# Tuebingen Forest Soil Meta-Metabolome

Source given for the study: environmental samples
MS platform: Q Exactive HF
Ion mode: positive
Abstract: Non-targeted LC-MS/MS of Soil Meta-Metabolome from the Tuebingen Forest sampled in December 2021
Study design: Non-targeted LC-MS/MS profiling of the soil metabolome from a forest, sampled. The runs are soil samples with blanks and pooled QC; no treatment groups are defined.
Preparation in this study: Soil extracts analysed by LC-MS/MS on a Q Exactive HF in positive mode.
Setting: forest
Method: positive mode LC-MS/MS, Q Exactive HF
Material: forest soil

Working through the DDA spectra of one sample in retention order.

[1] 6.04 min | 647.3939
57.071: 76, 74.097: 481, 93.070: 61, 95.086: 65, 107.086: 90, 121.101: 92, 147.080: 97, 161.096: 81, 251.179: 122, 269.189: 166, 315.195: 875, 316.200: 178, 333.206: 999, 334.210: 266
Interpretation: Ion formula C40H55O7+; adduct and structure open. This ion alone may not settle the call. Confidence 0.96.
Fragment ions: 57.071: C4H9+ | 93.070: C7H9+ | 95.086: C7H11+ | 107.086: C8H11+ | 161.096: C11H13O+ | 315.195: C20H27O3+ | 333.206: C20H29O4+

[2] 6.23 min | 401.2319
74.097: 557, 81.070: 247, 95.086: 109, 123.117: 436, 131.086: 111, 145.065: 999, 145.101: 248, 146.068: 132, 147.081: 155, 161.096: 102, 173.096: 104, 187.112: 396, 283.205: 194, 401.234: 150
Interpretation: Ion formula C24H33O5+; adduct and structure open. Confidence 1.00.
Fragment ions: 81.070: C6H9+ | 95.086: C7H11+ | 145.065: C10H9O+ | 161.096: C11H13O+ | 173.096: C12H13O+ | 187.112: C13H15O+ | 283.205: C20H27O+ (loss of C4H6O4) | 401.234: C24H33O5+ precursor

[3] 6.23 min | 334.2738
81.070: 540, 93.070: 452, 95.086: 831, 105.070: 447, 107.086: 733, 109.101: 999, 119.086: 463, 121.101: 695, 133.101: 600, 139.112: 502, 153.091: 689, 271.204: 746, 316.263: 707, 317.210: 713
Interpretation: Ion formula C21H36NO2+; adduct and structure open. Confidence 1.00.
Fragment ions: 81.070: C6H9+ | 93.070: C7H9+ | 95.086: C7H11+ | 105.070: C8H9+ | 107.086: C8H11+ | 109.101: C8H13+ | 119.086: C9H11+ | 139.112: C9H15O+ (loss of C12H21NO) | 153.091: C9H13O2+ (loss of C12H23N) | 316.263: C21H34NO+ (loss of H2O)

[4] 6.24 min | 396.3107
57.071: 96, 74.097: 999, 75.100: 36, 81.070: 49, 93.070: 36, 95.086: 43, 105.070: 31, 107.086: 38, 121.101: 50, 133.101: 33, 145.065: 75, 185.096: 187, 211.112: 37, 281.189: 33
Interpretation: Ion formula C23H42NO4+; adduct and structure open. Confidence 0.98.
Fragment ions: 57.071: C4H9+ | 81.070: C6H9+ | 95.086: C7H11+ | 145.065: C10H9O+ | 185.096: C13H13O+

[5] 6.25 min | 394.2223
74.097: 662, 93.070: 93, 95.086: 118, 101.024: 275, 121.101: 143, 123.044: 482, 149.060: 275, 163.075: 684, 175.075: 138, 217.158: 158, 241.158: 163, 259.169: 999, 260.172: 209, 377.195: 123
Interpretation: Ion formula C21H32NO6+; adduct and structure open. Confidence 1.00.
Fragment ions: 93.070: C7H9+ | 95.086: C7H11+ | 101.024: C4H5O3+ | 123.044: C7H7O2+ | 149.060: C9H9O2+ | 163.075: C10H11O2+ | 175.075: C11H11O2+ | 217.158: C15H21O+ (loss of C6H11NO5) | 241.158: C17H21O+ (loss of C4H11NO5) | 259.169: C17H23O2+ (loss of C4H9NO4)
